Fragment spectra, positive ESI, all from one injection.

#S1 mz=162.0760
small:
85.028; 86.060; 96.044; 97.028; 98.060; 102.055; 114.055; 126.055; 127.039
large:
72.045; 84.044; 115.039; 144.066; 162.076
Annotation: Ion formula C6H12NO4+; adduct and structure open. RT 47 s.
Fragment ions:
72.045 C3H6NO+ (C3H6O3 lost)
84.044 C4H6NO+ (C2H6O3 lost)
85.028 C4H5O2+ (C2H7NO2 lost)
86.060 C4H8NO+ (C2H4O3 lost)
96.044 C5H6NO+ (CH6O3 lost)
97.028 C5H5O2+ (CH7NO2 lost)
98.060 C5H8NO+ (CH2O2 + H2O lost)
102.055 C4H8NO2+ (C2H4O2 lost)
114.055 C5H8NO2+ (CH4O2 lost)
115.039 C5H7O3+ (CH5NO lost)
126.055 C6H8NO2+ (2 H2O lost)
127.039 C6H7O3+ (H2O + NH3 lost)
144.066 C6H10NO3+ (H2O lost)
162.076 C6H12NO4+ precursor

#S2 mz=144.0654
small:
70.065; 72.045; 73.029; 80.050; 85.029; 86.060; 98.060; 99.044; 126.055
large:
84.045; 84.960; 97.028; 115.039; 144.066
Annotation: Ion formula C6H10NO3+; adduct and structure open. Co-elutes with S1, which gives this ion as a fragment: possibly formed in the source. RT 47 s.
Fragment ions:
70.065 C4H8N+ (C2H2O3 lost)
72.045 C3H6NO+ (C3H4O2 lost)
73.029 C3H5O2+ (C3H5NO lost)
80.050 C5H6N+ (CH2O2 + H2O lost)
84.045 C4H6NO+ (C2H4O2 lost)
85.029 C4H5O2+ (C2H5NO lost)
86.060 C4H8NO+ (C2H2O2 lost)
97.028 C5H5O2+ (CH5NO lost)
98.060 C5H8NO+ (CH2O2 lost)
99.044 C5H7O2+ (CH3NO lost)
115.039 C5H7O3+ (CH3N lost)
126.055 C6H8NO2+ (H2O lost)
144.066 C6H10NO3+ precursor

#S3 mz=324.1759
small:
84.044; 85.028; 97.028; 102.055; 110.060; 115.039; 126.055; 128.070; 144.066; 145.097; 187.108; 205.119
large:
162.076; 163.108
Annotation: Ion formula C12H26N3O7+; adduct and structure open. Class: Organooxygen compounds. RT 48 s.
Fragment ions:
84.044 C4H6NO+
85.028 C4H5O2+
102.055 C4H8NO2+
110.060 C6H8NO+
115.039 C5H7O3+
144.066 C6H10NO3+
145.097 C6H13N2O2+
162.076 C6H12NO4+
163.108 C6H15N2O3+
187.108 C8H15N2O3+
205.119 C8H17N2O4+

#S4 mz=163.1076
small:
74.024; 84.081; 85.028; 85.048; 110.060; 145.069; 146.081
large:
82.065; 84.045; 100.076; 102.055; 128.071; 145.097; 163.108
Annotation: Ion formula C6H15N2O3+; adduct and structure open. Class: Carboxylic acids and derivatives. RT 52 s.
Fragment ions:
74.024 C2H4NO2+ (C4H11NO lost)
82.065 C5H8N+ (CH7NO3 lost)
84.045 C4H6NO+ (C2H9NO2 lost)
84.081 C5H10N+ (CH5NO3 lost)
85.028 C4H5O2+ (C2H10N2O lost)
100.076 C5H10NO+ (CH5NO2 lost)
102.055 C4H8NO2+ (C2H7NO lost)
110.060 C6H8NO+ (2 H2O + NH3 lost)
128.071 C6H10NO2+ (H2O + NH3 lost)
145.097 C6H13N2O2+ (H2O lost)
146.081 C6H12NO3+ (NH3 lost)
163.108 C6H15N2O3+ precursor

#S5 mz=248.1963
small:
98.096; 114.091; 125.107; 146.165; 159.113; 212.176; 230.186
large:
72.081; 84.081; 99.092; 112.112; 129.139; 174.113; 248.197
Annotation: Ion formula probably C11H26N3O3+. RT 52 s.
Fragment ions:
72.081 C4H10N+
84.081 C5H10N+
98.096 C6H12N+
99.092 C5H11N2+
112.112 C7H14N+
114.091 C6H12NO+
125.107 C7H13N2+
129.139 C7H17N2+
146.165 C7H20N3+
159.113 C7H15N2O2+ (C4H11NO lost)
174.113 C8H16NO3+ (C3H10N2 lost)
212.176 C11H22N3O+ (2 H2O lost)
230.186 C11H24N3O2+ (H2O lost)
248.197 C11H26N3O3+ precursor

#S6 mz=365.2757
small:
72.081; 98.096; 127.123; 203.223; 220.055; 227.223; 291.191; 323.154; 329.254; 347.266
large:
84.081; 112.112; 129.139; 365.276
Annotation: Ion C16H37N4O5+, likely [M+H]+ of C16H36N4O5; structure open. RT 53 s.
Fragment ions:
72.081 C4H10N+
84.081 C5H10N+
98.096 C6H12N+
112.112 C7H14N+
127.123 C7H15N2+
129.139 C7H17N2+
203.223 C10H27N4+
227.223 C12H27N4+
291.191 C13H27N2O5+ (C3H10N2 lost)
329.254 C16H33N4O3+ (2 H2O lost)
347.266 C16H35N4O4+ (H2O lost)
365.276 C16H37N4O5+ precursor

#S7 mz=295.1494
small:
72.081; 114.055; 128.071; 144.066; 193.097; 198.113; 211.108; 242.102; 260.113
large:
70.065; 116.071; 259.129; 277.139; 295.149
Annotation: Ion C11H23N2O7+, likely [M+H]+ of C11H22N2O7; structure open. Class: Carboxylic acids and derivatives. RT 54 s.
Fragment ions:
70.065 C4H8N+
72.081 C4H10N+
114.055 C5H8NO2+
116.071 C5H10NO2+
128.071 C6H10NO2+
144.066 C6H10NO3+
193.097 C10H13N2O2+
198.113 C10H16NO3+ (CH7NO4 lost)
211.108 C10H15N2O3+ (CH8O4 lost)
242.102 C11H16NO5+ (2 H2O + NH3 lost)
259.129 C11H19N2O5+ (2 H2O lost)
260.113 C11H18NO6+ (H2O + NH3 lost)
277.139 C11H21N2O6+ (H2O lost)
295.149 C11H23N2O7+ precursor
Candidates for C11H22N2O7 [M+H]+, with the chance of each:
15% NCCCC(NCC(=O)C(O)C(O)C(O)CO)C(=O)O
12% NC(CCCNCC(=O)C(O)C(O)C(O)CO)C(=O)O (in silico)
4% NC(CCCNCC1(O)OCC(O)C(O)C1O)C(=O)O
69% other

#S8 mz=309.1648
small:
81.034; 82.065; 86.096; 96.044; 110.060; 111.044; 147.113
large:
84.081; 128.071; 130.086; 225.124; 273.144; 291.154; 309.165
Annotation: Level 3: C12H24N2O7 | [M+H]+ | fructosyl-lysine or isomer | C(CCNCC(=O)C(O)C(O)C(O)CO)CC(N)C(=O)O. Compound class: Organic acids and derivatives / Carboxylic acids and derivatives. RT 54 s.
Fragment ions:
81.034 C5H5O+
82.065 C5H8N+
84.081 C5H10N+
86.096 C5H12N+
96.044 C5H6NO+
110.060 C6H8NO+
111.044 C6H7O2+
128.071 C6H10NO2+
130.086 C6H12NO2+
147.113 C6H15N2O2+
225.124 C11H17N2O3+ (CH8O4 lost)
273.144 C12H21N2O5+ (2 H2O lost)
291.154 C12H23N2O6+ (H2O lost)
309.165 C12H25N2O7+ precursor

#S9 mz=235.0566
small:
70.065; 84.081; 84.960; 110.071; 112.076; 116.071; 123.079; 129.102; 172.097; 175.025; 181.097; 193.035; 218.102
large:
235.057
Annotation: Ion formula C6H13KN4NaO2+; adduct and structure open. This ion alone may not settle the call. RT 55 s.
Fragment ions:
70.065 C4H8N+
84.081 C5H10N+
110.071 C5H8N3+
116.071 C5H10NO2+
129.102 C6H13N2O+
175.025 C5H9KN2NaO+ (CH4N2O lost)
193.035 C5H11KN2NaO2+ (CH2N2 lost)
235.057 C6H13KN4NaO2+ precursor

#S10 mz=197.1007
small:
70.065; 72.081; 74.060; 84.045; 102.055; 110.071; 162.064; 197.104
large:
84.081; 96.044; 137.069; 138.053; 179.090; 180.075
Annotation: Level 3: C6H14N4O2 | [M+Na]+ | Arginine or isomer | N=C(N)NCCCC(N)C(=O)O. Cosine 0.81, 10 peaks. RT 56 s.
Fragment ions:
110.071 C5H8N3+ (CH6NNaO2 lost)
137.069 C5H10N2NaO+ (CH4N2O lost)
138.053 C5H9NNaO2+ (CH5N3 lost)
179.090 C6H12N4NaO+ (H2O lost)
180.075 C6H11N3NaO2+ (NH3 lost)

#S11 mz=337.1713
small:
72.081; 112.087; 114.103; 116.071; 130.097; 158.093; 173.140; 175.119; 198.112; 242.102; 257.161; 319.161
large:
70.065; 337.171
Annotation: Ion C12H25N4O7+, likely [M+H]+ of C12H24N4O7; structure open. RT 57 s.
Fragment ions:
70.065 C4H8N+
72.081 C4H10N+
112.087 C5H10N3+
114.103 C5H12N3+
116.071 C5H10NO2+
130.097 C5H12N3O+
158.093 C6H12N3O2+
173.140 C7H17N4O+
175.119 C6H15N4O2+
198.112 C10H16NO3+
242.102 C11H16NO5+ (CH9N3O2 lost)
257.161 C11H21N4O3+ (CH4O4 lost)
319.161 C12H23N4O6+ (H2O lost)
337.171 C12H25N4O7+ precursor
Candidates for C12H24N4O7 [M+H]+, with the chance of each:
22% N2-Fructopyranosylarginine, N=C(N)NCCCC(NCC1(O)OCC(O)C(O)C1O)C(=O)O
9% NC(N)=NCCCC(NCC(=O)C(O)C(O)C(O)CO)C(=O)O
5% NC(N)=NCCCC(NC1C(O)OC(CO)C(O)C1O)C(=O)O
64% other

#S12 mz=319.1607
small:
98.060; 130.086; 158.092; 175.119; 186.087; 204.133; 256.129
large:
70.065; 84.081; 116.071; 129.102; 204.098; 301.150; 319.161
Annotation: Ion formula C12H23N4O6+; adduct and structure open. Class: Carboxylic acids and derivatives. RT 57 s.
Fragment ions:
70.065 C4H8N+
84.081 C5H10N+
98.060 C5H8NO+
116.071 C5H10NO2+
129.102 C6H13N2O+
130.086 C6H12NO2+
158.092 C6H12N3O2+
175.119 C6H15N4O2+
186.087 C7H12N3O3+
204.098 C7H14N3O4+
256.129 C11H18N3O4+ (CH5NO2 lost)
301.150 C12H21N4O5+ (H2O lost)
319.161 C12H23N4O6+ precursor

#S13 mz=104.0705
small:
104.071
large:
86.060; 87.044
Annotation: Ion formula C4H10NO2+; adduct and structure open. May be an in-source fragment. RT 57 s.
Fragment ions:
86.060 C4H8NO+ (H2O lost)
87.044 C4H7O2+ (NH3 lost)
104.071 C4H10NO2+ precursor

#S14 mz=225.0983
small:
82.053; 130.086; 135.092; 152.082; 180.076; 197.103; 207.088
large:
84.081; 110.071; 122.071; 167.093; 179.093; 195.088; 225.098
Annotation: Ion formula C9H13N4O3+; adduct and structure open. RT 58 s.
Fragment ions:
84.081 C5H10N+
110.071 C5H8N3+
122.071 C6H8N3+
130.086 C6H12NO2+ (C3HN3O lost)
135.092 C8H11N2+ (CH2N2O3 lost)
152.082 C7H10N3O+ (C2H3NO2 lost)
167.093 C7H11N4O+ (C2H2O2 lost)
179.093 C8H11N4O+ (CH2O2 lost)
195.088 C8H11N4O2+ (CH2O lost)
197.103 C8H13N4O2+ (CO lost)
207.088 C9H11N4O2+ (H2O lost)
225.098 C9H13N4O3+ precursor

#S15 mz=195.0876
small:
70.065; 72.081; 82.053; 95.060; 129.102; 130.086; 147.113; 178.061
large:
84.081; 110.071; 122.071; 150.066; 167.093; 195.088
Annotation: Ion formula C8H11N4O2+; adduct and structure open. May be an in-source fragment. Co-elutes with S14, which gives this ion as a fragment: possibly formed in the source. RT 58 s.
Fragment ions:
70.065 C4H8N+
84.081 C5H10N+
95.060 C5H7N2+
110.071 C5H8N3+ (C3H3NO2 lost)
122.071 C6H8N3+ (C2H3NO2 lost)
150.066 C7H8N3O+ (CH3NO lost)
167.093 C7H11N4O+ (CO lost)
178.061 C8H8N3O2+ (NH3 lost)
195.088 C8H11N4O2+ precursor

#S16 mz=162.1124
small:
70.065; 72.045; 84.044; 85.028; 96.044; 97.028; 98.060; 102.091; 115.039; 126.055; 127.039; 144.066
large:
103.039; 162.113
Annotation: Ion formula C7H16NO3+; adduct and structure open. RT 58 s.
Fragment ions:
72.045 C3H6NO+ (C4H10O2 lost)
84.044 C4H6NO+ (C3H10O2 lost)
85.028 C4H5O2+ (C3H11NO lost)
102.091 C5H12NO+ (C2H4O2 lost)
103.039 C4H7O3+ (C3H9N lost)
162.113 C7H16NO3+ precursor

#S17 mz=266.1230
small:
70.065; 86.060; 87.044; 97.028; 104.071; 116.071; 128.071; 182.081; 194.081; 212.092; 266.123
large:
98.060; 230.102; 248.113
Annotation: Level 3: related to the [M+H]+ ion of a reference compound, O=CC(NCC(O)CO)C(O)C(O)C(O)CO, with +C (+12.0000 Da). Formula C10H19NO7, [M+H]+. The formula is firmer than the structure. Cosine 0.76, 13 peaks. RT 59 s.
Fragment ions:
86.060 C4H8NO+
97.028 C5H5O2+
98.060 C5H8NO+
104.071 C4H10NO2+
116.071 C5H10NO2+
128.071 C6H10NO2+
182.081 C9H12NO3+ (CH8O4 lost)
194.081 C10H12NO3+ (H8O4 lost)
212.092 C10H14NO4+ (3 H2O lost)
230.102 C10H16NO5+ (2 H2O lost)
248.113 C10H18NO6+ (H2O lost)
266.123 C10H20NO7+ precursor

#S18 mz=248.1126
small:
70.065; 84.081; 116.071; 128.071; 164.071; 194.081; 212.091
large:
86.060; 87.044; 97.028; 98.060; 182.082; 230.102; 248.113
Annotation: Ion formula C10H18NO6+; adduct and structure open. Class: Carboxylic acids and derivatives. RT 59 s.
Fragment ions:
70.065 C4H8N+
84.081 C5H10N+
86.060 C4H8NO+
87.044 C4H7O2+
97.028 C5H5O2+
98.060 C5H8NO+
116.071 C5H10NO2+
128.071 C6H10NO2+
164.071 C9H10NO2+ (CH8O4 lost)
182.082 C9H12NO3+ (CH6O3 lost)
194.081 C10H12NO3+ (3 H2O lost)
212.091 C10H14NO4+ (2 H2O lost)
230.102 C10H16NO5+ (H2O lost)
248.113 C10H18NO6+ precursor

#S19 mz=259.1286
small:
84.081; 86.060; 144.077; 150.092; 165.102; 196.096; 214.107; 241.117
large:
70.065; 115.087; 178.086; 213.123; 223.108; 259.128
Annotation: Ion formula C11H19N2O5+; adduct and structure open. RT 59 s.
Fragment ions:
70.065 C4H8N+
84.081 C5H10N+
86.060 C4H8NO+
115.087 C5H11N2O+
150.092 C9H12NO+
165.102 C9H13N2O+ (C2H6O4 lost)
178.086 C10H12NO2+ (CH7NO3 lost)
213.123 C10H17N2O3+ (CH2O2 lost)
214.107 C10H16NO4+ (CH3NO lost)
223.108 C11H15N2O3+ (2 H2O lost)
259.128 C11H19N2O5+ precursor

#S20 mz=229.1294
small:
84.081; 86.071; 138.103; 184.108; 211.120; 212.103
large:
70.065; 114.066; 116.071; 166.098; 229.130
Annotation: Neutral formula C9H16N4O3 ([M+H]+); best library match N(delta)-(5-Methyl-4-oxo-2-imidazolin-2-yl)ornithine, SMILES CC1N=C(NCCCC(N)C(=O)O)NC1=O. Alternative with the same formula: Cc1[nH]c(NCCCC(N)C(=O)O)nc1O. Class: Organic acids and derivatives / Carboxylic acids and derivatives. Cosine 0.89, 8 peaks. RT 59 s.
Fragment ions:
70.065 C4H8N+
86.071 C3H8N3+
114.066 C4H8N3O+
116.071 C5H10NO2+
166.098 C8H12N3O+ (CH5NO2 lost)
184.108 C8H14N3O2+ (CH3NO lost)
211.120 C9H15N4O2+ (H2O lost)
212.103 C9H14N3O3+ (NH3 lost)
229.130 C9H17N4O3+ precursor

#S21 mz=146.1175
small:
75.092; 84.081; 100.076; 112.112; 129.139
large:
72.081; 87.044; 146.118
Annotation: Ion formula C7H16NO2+; adduct and structure open. RT 60 s.
Fragment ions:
72.081 C4H10N+ (C3H6O2 lost)
84.081 C5H10N+ (C2H6O2 lost)
87.044 C4H7O2+ (C3H9N lost)
100.076 C5H10NO+ (C2H6O lost)
146.118 C7H16NO2+ precursor

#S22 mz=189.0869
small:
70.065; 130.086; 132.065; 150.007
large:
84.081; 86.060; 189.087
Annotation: Ion formula C7H13N2O4+; adduct and structure open. RT 61 s.
Fragment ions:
84.081 C5H10N+
86.060 C4H8NO+
130.086 C6H12NO2+ (CHNO2 lost)
132.065 C5H10NO3+ (C2H3NO lost)
189.087 C7H13N2O4+ precursor

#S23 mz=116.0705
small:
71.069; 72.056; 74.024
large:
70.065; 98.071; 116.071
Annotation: Ion formula C5H10NO2+; adduct and structure open. Class: Carboxylic acids and derivatives. May be an in-source fragment. RT 61 s.
Fragment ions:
70.065 C4H8N+ (CH2O2 lost)
74.024 C2H4NO2+ (C3H6 lost)
116.071 C5H10NO2+ precursor

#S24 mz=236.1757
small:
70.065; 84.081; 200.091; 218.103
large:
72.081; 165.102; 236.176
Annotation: Ion formula C13H22N3O+; adduct and structure open. RT 62 s.
Fragment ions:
70.065 C4H8N+
72.081 C4H10N+
165.102 C9H13N2O+ (C4H9N lost)
236.176 C13H22N3O+ precursor

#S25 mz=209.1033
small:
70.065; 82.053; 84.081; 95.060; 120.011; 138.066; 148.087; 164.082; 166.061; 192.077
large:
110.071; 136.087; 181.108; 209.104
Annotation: Ion formula C9H13N4O2+; adduct and structure open. Class: Carboxylic acids and derivatives. RT 62 s.
Fragment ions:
70.065 C4H8N+
84.081 C5H10N+
95.060 C5H7N2+
110.071 C5H8N3+ (C4H5NO2 lost)
136.087 C7H10N3+ (C2H3NO2 lost)
164.082 C8H10N3O+ (CH3NO lost)
166.061 C7H8N3O2+ (C2H5N lost)
181.108 C8H13N4O+ (CO lost)
192.077 C9H10N3O2+ (NH3 lost)
209.104 C9H13N4O2+ precursor

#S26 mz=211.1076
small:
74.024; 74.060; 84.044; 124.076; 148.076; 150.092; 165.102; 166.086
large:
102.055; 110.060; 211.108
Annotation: Ion formula C10H15N2O3+; adduct and structure open. RT 62 s.
Fragment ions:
74.024 C2H4NO2+
74.060 C3H8NO+
84.044 C4H6NO+
102.055 C4H8NO2+
110.060 C6H8NO+
124.076 C7H10NO+ (C3H5NO2 lost)
211.108 C10H15N2O3+ precursor

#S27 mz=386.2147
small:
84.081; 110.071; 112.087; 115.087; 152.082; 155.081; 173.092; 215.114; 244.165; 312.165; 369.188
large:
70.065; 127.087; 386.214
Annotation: Ion C15H28N7O5+, likely [M+H]+ of C15H27N7O5; structure open. Class: Polypeptides. RT 62 s.
Fragment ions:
70.065 C4H8N+
84.081 C5H10N+
110.071 C5H8N3+
112.087 C5H10N3+
115.087 C5H11N2O+
127.087 C6H11N2O+
152.082 C7H10N3O+
155.081 C7H11N2O2+
173.092 C7H13N2O3+
215.114 C8H15N4O3+
244.165 C11H22N3O3+
369.188 C15H25N6O5+ (NH3 lost)
386.214 C15H28N7O5+ precursor

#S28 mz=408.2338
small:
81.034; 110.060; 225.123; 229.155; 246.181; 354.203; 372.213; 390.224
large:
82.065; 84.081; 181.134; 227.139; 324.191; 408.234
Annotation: Ion C17H34N3O8+, likely [M+H]+ of C17H33N3O8; structure open. Class: Carboxylic acids and derivatives. RT 63 s.
Fragment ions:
81.034 C5H5O+
82.065 C5H8N+
84.081 C5H10N+
110.060 C6H8NO+
181.134 C10H17N2O+
227.139 C11H19N2O3+
229.155 C11H21N2O3+
246.181 C11H24N3O3+
324.191 C16H26N3O4+ (CH8O4 lost)
354.203 C17H28N3O5+ (3 H2O lost)
372.213 C17H30N3O6+ (2 H2O lost)
390.224 C17H32N3O7+ (H2O lost)
408.234 C17H34N3O8+ precursor
Candidates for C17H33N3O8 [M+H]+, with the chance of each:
13% CC(C)C(NC(=O)C(N)CCCCNCC(=O)C(O)C(O)C(O)CO)C(=O)O (in silico)
87% other

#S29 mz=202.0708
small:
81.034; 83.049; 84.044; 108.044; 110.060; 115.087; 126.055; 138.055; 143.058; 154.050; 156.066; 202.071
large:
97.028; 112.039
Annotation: Ion formula C8H12NO5+; adduct and structure open. RT 63 s.
Fragment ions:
81.034 C5H5O+
84.044 C4H6NO+
97.028 C5H5O2+
108.044 C6H6NO+ (C2H6O4 lost)
112.039 C5H6NO2+ (C3H6O3 lost)
126.055 C6H8NO2+ (C2H4O3 lost)
138.055 C7H8NO2+ (CH2O2 + H2O lost)
154.050 C7H8NO3+ (CH4O2 lost)
156.066 C7H10NO3+ (CH2O2 lost)
202.071 C8H12NO5+ precursor

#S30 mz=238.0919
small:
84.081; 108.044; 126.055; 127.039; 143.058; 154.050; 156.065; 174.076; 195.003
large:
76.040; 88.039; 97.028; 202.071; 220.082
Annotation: Ion C8H16NO7+, likely [M+H]+ of C8H15NO7; structure open. Class: Carboxylic acids and derivatives. RT 64 s.
Fragment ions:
76.040 C2H6NO2+
84.081 C5H10N+
88.039 C3H6NO2+
97.028 C5H5O2+
108.044 C6H6NO+
126.055 C6H8NO2+
127.039 C6H7O3+
154.050 C7H8NO3+ (CH8O4 lost)
156.065 C7H10NO3+ (CH6O4 lost)
174.076 C7H12NO4+ (CH2O2 + H2O lost)
202.071 C8H12NO5+ (2 H2O lost)
220.082 C8H14NO6+ (H2O lost)

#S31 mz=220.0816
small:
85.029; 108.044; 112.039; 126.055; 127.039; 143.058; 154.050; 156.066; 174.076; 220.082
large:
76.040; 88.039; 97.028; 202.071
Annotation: Ion formula C8H14NO6+; adduct and structure open. Class: Carboxylic acids and derivatives. RT 64 s.
Fragment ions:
76.040 C2H6NO2+
85.029 C4H5O2+
88.039 C3H6NO2+
97.028 C5H5O2+
108.044 C6H6NO+
112.039 C5H6NO2+
126.055 C6H8NO2+ (C2H6O4 lost)
127.039 C6H7O3+ (C2H7NO3 lost)
154.050 C7H8NO3+ (CH6O3 lost)
156.066 C7H10NO3+ (CH2O2 + H2O lost)
174.076 C7H12NO4+ (CH2O2 lost)
202.071 C8H12NO5+ (H2O lost)
220.082 C8H14NO6+ precursor

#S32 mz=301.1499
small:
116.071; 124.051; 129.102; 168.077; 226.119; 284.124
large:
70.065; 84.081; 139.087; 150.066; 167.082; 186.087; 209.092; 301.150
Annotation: Ion formula C12H21N4O5+; adduct and structure open. RT 64 s.
Fragment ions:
70.065 C4H8N+
84.081 C5H10N+
116.071 C5H10NO2+
124.051 C5H6N3O+
129.102 C6H13N2O+
139.087 C7H11N2O+
150.066 C7H8N3O+
167.082 C8H11N2O2+
168.077 C7H10N3O2+
186.087 C7H12N3O3+
209.092 C10H13N2O3+ (C2H8N2O2 lost)
226.119 C10H16N3O3+ (C2H5NO2 lost)
284.124 C12H18N3O5+ (NH3 lost)
301.150 C12H21N4O5+ precursor

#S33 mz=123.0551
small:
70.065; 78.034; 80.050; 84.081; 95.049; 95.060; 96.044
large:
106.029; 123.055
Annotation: Ion formula C6H7N2O+; adduct and structure open. Class: Pyridines and derivatives. RT 64 s.
Fragment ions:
78.034 C5H4N+ (CH3NO lost)
80.050 C5H6N+ (HNCO lost)
95.060 C5H7N2+ (CO lost)
96.044 C5H6NO+ (HCN lost)
106.029 C6H4NO+ (NH3 lost)
123.055 C6H7N2O+ precursor

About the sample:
Source: Penicillium
Instrument: Q Exactive
Sample: material: fungal Filtrate; extract: methanol-water (1:1); method: Scherzo column, positive ESI, Q Exactive
Data set: Tomato Endophyte Positive Mode
Keywords: Tomato, Endophyte
